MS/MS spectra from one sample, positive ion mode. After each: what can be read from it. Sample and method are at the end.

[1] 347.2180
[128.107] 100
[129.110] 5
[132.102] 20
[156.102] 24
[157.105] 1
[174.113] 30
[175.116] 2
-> The ion is C16H31N2O6+. Likely class: Carboxylic acids and derivatives. Estimated probability 1.00. RT = 127 s.
Structure candidates for C8H15NO3 [2M+H]+, most likely first: N-acetyl-l-leucine, CC(=O)NC(CC(C)C)C(=O)O 30%; N-Acetyl-allo-isoleucine, CCC(C)C(NC(C)=O)C(=O)O 20%; N-acetyl-d-norleucine, CCCCC(NC(C)=O)C(=O)O 17%; something else 33%
Peak assignments: 128.107: C7H14NO+; 132.102: C6H14NO2+; 156.102: C8H14NO2+; 174.113: C8H16NO3+

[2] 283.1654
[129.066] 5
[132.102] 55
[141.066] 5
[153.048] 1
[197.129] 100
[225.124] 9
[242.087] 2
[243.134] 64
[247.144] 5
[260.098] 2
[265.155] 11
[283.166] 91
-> Ion formula probably C14H23N2O4+. Estimated probability 0.80. RT = 128 s.
Peak assignments: 129.066: C5H9N2O2+; 132.102: C6H14NO2+; 141.066: C6H9N2O2+; 197.129: C10H17N2O2+ (loss of C4H6O2); 225.124: C11H17N2O3+ (loss of C3H6O); 243.134: C11H19N2O4+ (loss of C3H4); 247.144: C14H19N2O2+ (loss of 2 H2O); 265.155: C14H21N2O3+ (loss of H2O); 283.166: C14H23N2O4+ (precursor)

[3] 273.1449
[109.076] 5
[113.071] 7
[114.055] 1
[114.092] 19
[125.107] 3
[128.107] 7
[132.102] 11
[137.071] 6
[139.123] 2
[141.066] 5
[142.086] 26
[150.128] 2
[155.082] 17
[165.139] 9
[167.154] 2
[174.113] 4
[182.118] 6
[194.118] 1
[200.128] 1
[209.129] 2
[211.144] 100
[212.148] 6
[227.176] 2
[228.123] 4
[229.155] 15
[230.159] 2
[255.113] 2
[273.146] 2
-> Likely formula C12H20N2O5 ([M+H]+, ion C12H21N2O5+). Likely class: Carboxylic acids and derivatives. Estimated probability 0.74. RT = 136 s.
Peak assignments: 109.076: C6H9N2+; 113.071: C5H9N2O+; 114.092: C6H12NO+; 128.107: C7H14NO+; 132.102: C6H14NO2+; 137.071: C7H9N2O+; 141.066: C6H9N2O2+; 142.086: C7H12NO2+; 155.082: C7H11N2O2+; 165.139: C10H17N2+; 174.113: C8H16NO3+ (loss of C4H5NO2); 182.118: C10H16NO2+ (loss of C2H5NO3); 211.144: C11H19N2O2+ (loss of CH2O3); 228.123: C11H18NO4+ (loss of CH3NO); 229.155: C11H21N2O3+ (loss of CO2); 273.146: C12H21N2O5+ (precursor)

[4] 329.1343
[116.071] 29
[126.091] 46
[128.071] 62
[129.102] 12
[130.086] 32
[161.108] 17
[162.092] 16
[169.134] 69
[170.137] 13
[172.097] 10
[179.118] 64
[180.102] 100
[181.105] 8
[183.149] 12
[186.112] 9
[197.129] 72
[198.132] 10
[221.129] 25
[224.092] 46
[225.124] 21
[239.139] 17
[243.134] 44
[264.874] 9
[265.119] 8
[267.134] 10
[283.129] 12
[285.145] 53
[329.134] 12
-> Likely formula C14H20N2O7 ([M+H]+, ion C14H21N2O7+). Likely class: Carboxylic acids and derivatives. Estimated probability 0.77. RT = 144 s.
Peak assignments: 116.071: C5H10NO2+; 126.091: C7H12NO+; 128.071: C6H10NO2+; 129.102: C6H13N2O+; 130.086: C6H12NO2+; 161.108: C10H13N2+; 162.092: C10H12NO+; 169.134: C9H17N2O+; 172.097: C8H14NO3+; 179.118: C10H15N2O+; 180.102: C10H14NO2+; 183.149: C10H19N2O+; 186.112: C9H16NO3+; 197.129: C10H17N2O2+; 221.129: C12H17N2O2+; 224.092: C11H14NO4+; 225.124: C11H17N2O3+; 239.139: C12H19N2O3+ (loss of C2H2O4); 243.134: C11H19N2O4+ (loss of C3H2O3); 265.119: C13H17N2O4+ (loss of CH2O2 + H2O); 267.134: C13H19N2O4+ (loss of CH2O3); 283.129: C13H19N2O5+ (loss of CH2O2); 285.145: C13H21N2O5+ (loss of CO2); 329.134: C14H21N2O7+ (precursor)

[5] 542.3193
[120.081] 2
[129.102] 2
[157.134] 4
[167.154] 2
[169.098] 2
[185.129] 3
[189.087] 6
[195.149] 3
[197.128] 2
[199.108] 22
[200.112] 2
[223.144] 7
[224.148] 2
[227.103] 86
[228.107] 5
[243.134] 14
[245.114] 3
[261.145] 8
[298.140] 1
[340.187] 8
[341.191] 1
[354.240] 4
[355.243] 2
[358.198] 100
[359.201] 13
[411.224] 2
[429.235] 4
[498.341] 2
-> Likely formula C25H43N5O8 ([M+H]+, ion C25H44N5O8+). Estimated probability 0.97. RT = 161 s.
Peak assignments: 157.134: C8H17N2O+; 189.087: C7H13N2O4+; 199.108: C9H15N2O3+; 223.144: C12H19N2O2+; 227.103: C10H15N2O4+; 243.134: C11H19N2O4+; 261.145: C11H21N2O5+; 340.187: C16H26N3O5+; 358.198: C16H28N3O6+; 429.235: C19H33N4O7+

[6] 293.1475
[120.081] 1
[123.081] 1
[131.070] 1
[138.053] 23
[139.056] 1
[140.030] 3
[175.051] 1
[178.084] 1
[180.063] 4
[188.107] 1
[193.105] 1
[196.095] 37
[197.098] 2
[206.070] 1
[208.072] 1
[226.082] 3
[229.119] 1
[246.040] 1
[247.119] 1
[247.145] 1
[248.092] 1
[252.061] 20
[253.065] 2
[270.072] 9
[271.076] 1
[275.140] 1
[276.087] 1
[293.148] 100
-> Likely formula C13H22N2O4 ([M+Na]+, ion C13H22N2NaO4+). Likely class: Carboxylic acids and derivatives. Another ion of the same compound would help confirm this. Estimated probability 0.93. RT = 163 s.
Peak assignments: 138.053: C5H9NNaO2+; 180.063: C7H11NNaO3+; 196.095: C8H15NNaO3+ (loss of C5H7NO); 229.119: C10H17N2O4+ (loss of C3H5Na); 293.148: C13H22N2NaO4+ (precursor)

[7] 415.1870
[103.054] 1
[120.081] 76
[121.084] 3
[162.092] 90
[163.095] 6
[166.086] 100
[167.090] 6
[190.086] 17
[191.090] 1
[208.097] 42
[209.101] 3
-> The ion is C22H27N2O6+. Likely class: Carboxylic acids and derivatives. Estimated probability 0.98. RT = 163 s.
Structure candidates for C11H13NO3 [2M+H]+, most likely first: N-acetylphenylalanine, CC(=O)NC(Cc1ccccc1)C(=O)O 30%; something else 70%
Peak assignments: 120.081: C8H10N+; 162.092: C10H12NO+; 166.086: C9H12NO2+; 190.086: C11H12NO2+; 208.097: C11H14NO3+

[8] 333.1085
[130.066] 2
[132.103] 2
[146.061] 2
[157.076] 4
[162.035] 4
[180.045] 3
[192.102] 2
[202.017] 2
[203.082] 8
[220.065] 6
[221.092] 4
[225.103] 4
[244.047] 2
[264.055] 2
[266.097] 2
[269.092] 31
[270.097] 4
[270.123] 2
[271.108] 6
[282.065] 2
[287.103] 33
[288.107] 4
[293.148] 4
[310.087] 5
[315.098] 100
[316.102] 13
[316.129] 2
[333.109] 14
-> Likely formula C16H16N2O6 ([M+H]+, ion C16H17N2O6+). Estimated probability 0.86. RT = 164 s.
Structure candidates for C16H16N2O6 [M+H]+, most likely first: O=C(O)CCC(=O)C(=O)NC(Cc1c[nH]c2ccccc12)C(=O)O (in silico) 7%; O=C(O)CCC1(C(=O)O)NC(C(=O)O)Cc2c1[nH]c1ccccc21 4%; something else 89%
Peak assignments: 203.082: C11H11N2O2+; 221.092: C11H13N2O3+; 225.103: C14H13N2O+; 269.092: C15H13N2O3+ (loss of CH2O2 + H2O); 271.108: C15H15N2O3+ (loss of CH2O3); 287.103: C15H15N2O4+ (loss of CH2O2); 315.098: C16H15N2O5+ (loss of H2O); 333.109: C16H17N2O6+ (precursor)

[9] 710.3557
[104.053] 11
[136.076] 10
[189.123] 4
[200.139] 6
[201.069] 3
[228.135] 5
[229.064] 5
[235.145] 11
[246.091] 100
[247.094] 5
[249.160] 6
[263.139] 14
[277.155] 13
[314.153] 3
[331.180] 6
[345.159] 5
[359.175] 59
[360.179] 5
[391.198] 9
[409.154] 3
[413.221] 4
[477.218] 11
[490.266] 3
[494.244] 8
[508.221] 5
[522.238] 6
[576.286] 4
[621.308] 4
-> No annotation. RT = 179 s

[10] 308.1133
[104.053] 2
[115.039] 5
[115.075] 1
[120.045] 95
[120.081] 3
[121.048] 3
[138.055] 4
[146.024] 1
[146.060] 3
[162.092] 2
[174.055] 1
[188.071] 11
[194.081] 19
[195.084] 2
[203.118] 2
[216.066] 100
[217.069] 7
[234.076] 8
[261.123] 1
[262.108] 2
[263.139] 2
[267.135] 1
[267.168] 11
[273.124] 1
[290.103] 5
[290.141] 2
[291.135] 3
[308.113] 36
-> Likely formula C15H17NO6 ([M+H]+, ion C15H18NO6+). Estimated probability 0.84. RT = 182 s.
Peak assignments: 115.039: C5H7O3+; 120.045: C7H6NO+; 138.055: C7H8NO2+; 188.071: C11H10NO2+; 194.081: C10H12NO3+; 216.066: C12H10NO3+ (loss of C3H8O3); 234.076: C12H12NO4+ (loss of C3H6O2); 290.103: C15H16NO5+ (loss of H2O); 308.113: C15H18NO6+ (precursor)

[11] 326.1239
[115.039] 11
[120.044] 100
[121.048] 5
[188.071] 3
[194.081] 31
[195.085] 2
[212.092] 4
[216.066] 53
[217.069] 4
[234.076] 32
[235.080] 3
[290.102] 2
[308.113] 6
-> Likely formula C15H19NO7 ([M+H]+, ion C15H20NO7+). Likely class: Benzene and substituted derivatives. Estimated probability 1.00. RT = 183 s.
Structure candidates for C15H19NO7 [M+H]+, most likely first: O=C(O)CCCC(=O)Nc1ccccc1C(=O)OCC(O)CO (in silico) 21%; something else 79%
Peak assignments: 115.039: C5H7O3+; 120.044: C7H6NO+; 194.081: C10H12NO3+; 216.066: C12H10NO3+; 234.076: C12H12NO4+ (loss of C3H8O3); 308.113: C15H18NO6+ (loss of H2O)

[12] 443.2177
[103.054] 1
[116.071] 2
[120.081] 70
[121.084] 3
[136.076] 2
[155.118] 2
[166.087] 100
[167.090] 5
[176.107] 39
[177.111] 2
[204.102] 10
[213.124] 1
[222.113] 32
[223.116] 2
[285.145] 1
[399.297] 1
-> The ion is C24H31N2O6+. Likely class: Carboxylic acids and derivatives. Estimated probability 0.99. RT = 192 s.
Structure candidates for C12H15NO3 [2M+H]+, most likely first: 3-phenyl-2-(propanoylamino)propanoic acid, CCC(=O)NC(Cc1ccccc1)C(=O)O 30%; something else 70%
Peak assignments: 120.081: C8H10N+; 166.087: C9H12NO2+; 176.107: C11H14NO+; 204.102: C12H14NO2+; 222.113: C12H16NO3+

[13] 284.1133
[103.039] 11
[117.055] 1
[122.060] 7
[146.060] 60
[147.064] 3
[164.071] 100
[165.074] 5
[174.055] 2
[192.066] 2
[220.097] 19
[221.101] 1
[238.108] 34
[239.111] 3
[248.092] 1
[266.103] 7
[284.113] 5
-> Likely formula C13H17NO6 ([M+H]+, ion C13H18NO6+). Estimated probability 0.99. RT = 201 s.
Peak assignments: 103.039: C4H7O3+; 122.060: C7H8NO+; 146.060: C9H8NO+; 164.071: C9H10NO2+; 220.097: C12H14NO3+ (loss of CH2O2 + H2O); 238.108: C12H16NO4+ (loss of CH2O2); 266.103: C13H16NO5+ (loss of H2O); 284.113: C13H18NO6+ (precursor)

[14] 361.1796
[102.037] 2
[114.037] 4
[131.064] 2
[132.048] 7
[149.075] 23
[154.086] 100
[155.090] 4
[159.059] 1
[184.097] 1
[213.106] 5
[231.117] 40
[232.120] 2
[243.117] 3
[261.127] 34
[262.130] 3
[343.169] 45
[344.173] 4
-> Likely formula C16H28N2O5S ([M+H]+, ion C16H29N2O5S+). Estimated probability 0.97. RT = 228 s.
Peak assignments: 114.037: C5H8NS+; 132.048: C5H10NOS+; 149.075: C5H13N2OS+; 154.086: C8H12NO2+; 213.106: C10H17N2OS+; 231.117: C10H19N2O2S+; 261.127: C11H21N2O3S+; 343.169: C16H27N2O4S+ (loss of H2O)

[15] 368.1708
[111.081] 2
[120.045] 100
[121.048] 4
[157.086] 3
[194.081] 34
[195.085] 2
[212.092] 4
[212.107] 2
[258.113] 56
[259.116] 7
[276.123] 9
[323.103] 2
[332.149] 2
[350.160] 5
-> Likely formula C18H25NO7 ([M+H]+, ion C18H26NO7+). Likely class: Benzene and substituted derivatives. Estimated probability 1.00. RT = 268 s.
Structure candidates for C18H25NO7 [M+H]+, most likely first: O=C(O)CCCCCCC(=O)Nc1ccccc1C(=O)OCC(O)CO (in silico) 14%; something else 86%
Peak assignments: 120.045: C7H6NO+; 194.081: C10H12NO3+; 212.092: C10H14NO4+; 258.113: C15H16NO3+; 276.123: C15H18NO4+ (loss of C3H8O3); 350.160: C18H24NO6+ (loss of H2O)

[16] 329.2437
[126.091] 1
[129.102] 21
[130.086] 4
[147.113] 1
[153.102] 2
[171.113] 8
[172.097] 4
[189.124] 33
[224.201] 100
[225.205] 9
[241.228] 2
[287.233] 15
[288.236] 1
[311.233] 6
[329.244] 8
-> Likely formula C17H32N2O4 ([M+H]+, ion C17H33N2O4+). Likely class: Carboxylic acids and derivatives. Estimated probability 1.00. RT = 299 s.
Structure candidates for C17H32N2O4 [M+H]+, most likely first: CCCCCCCCC(=O)NCCCCC(NC(C)=O)C(=O)O (in silico) 13%; something else 87%
Peak assignments: 129.102: C6H13N2O+; 130.086: C6H12NO2+; 171.113: C8H15N2O2+; 172.097: C8H14NO3+; 189.124: C8H17N2O3+; 224.201: C14H26NO+; 287.233: C15H31N2O3+ (loss of C2H2O); 311.233: C17H31N2O3+ (loss of H2O); 329.244: C17H33N2O4+ (precursor)

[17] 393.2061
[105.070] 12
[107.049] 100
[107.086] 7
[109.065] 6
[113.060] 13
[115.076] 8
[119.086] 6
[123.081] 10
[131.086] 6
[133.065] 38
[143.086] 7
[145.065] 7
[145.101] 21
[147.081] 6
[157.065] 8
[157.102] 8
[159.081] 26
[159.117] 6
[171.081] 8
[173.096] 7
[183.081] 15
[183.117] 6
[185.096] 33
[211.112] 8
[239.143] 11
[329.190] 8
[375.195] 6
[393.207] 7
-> The ion is C25H29O4+. Estimated probability 0.99. RT = 330 s.
Peak assignments: 105.070: C8H9+; 107.049: C7H7O+; 107.086: C8H11+; 109.065: C7H9O+; 113.060: C6H9O2+; 115.076: C6H11O2+; 119.086: C9H11+; 123.081: C8H11O+; 131.086: C10H11+; 133.065: C9H9O+; 143.086: C11H11+; 145.065: C10H9O+; 145.101: C11H13+; 147.081: C10H11O+; 157.065: C11H9O+; 157.102: C12H13+; 159.081: C11H11O+; 159.117: C12H15+; 171.081: C12H11O+; 173.096: C12H13O+; 183.081: C13H11O+; 183.117: C14H15+; 185.096: C13H13O+; 211.112: C15H15O+; 239.143: C17H19O+; 329.190: C24H25O+ (loss of CH2O2 + H2O); 375.195: C25H27O3+ (loss of H2O); 393.207: C25H29O4+ (precursor)

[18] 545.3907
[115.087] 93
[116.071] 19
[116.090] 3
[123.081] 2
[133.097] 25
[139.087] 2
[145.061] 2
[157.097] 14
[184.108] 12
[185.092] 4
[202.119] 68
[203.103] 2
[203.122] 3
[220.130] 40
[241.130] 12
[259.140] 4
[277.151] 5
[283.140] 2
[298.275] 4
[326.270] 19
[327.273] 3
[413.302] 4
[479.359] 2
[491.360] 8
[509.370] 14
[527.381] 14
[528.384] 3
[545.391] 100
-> Likely formula C27H52N4O7 ([M+H]+, ion C27H53N4O7+). Likely class: Polypeptides. Estimated probability 1.00. RT = 380 s.
Structure candidates for C27H52N4O7 [M+H]+, most likely first: CC(C)CCCCCCCCCCCC(O)CC(=O)NCC(=O)NC(CO)C(=O)NC(CCCN)C(=O)O 16%; CCCCCCCCCCCCCCC(O)CC(=O)NCC(=O)NC(CO)C(=O)NC(CCCN)C(=O)O (in silico) 11%; something else 73%
Peak assignments: 115.087: C5H11N2O+; 116.071: C5H10NO2+; 133.097: C5H13N2O2+; 157.097: C7H13N2O2+; 184.108: C8H14N3O2+; 185.092: C8H13N2O3+; 202.119: C8H16N3O3+; 220.130: C8H18N3O4+; 241.130: C10H17N4O3+; 259.140: C10H19N4O4+; 277.151: C10H21N4O5+; 298.275: C18H36NO2+; 326.270: C19H36NO3+; 413.302: C22H41N2O5+; 491.360: C27H47N4O4+ (loss of 3 H2O); 509.370: C27H49N4O5+ (loss of 2 H2O); 527.381: C27H51N4O6+ (loss of H2O); 545.391: C27H53N4O7+ (precursor)

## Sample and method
Organism: Chitinophaga sp. YR627
Mass spectrometer: Q Exactive
Preparation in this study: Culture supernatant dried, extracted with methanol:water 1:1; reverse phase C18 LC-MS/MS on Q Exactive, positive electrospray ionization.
Material: culture supernatant
Method: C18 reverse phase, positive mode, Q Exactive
Extract: methanol-water (1:1)
Strain: Chitinophaga sp. YR627
Medium: R2A
Study: Populus trees 153 microbial isolates
Keywords: Populus tree, Plant-microbiome
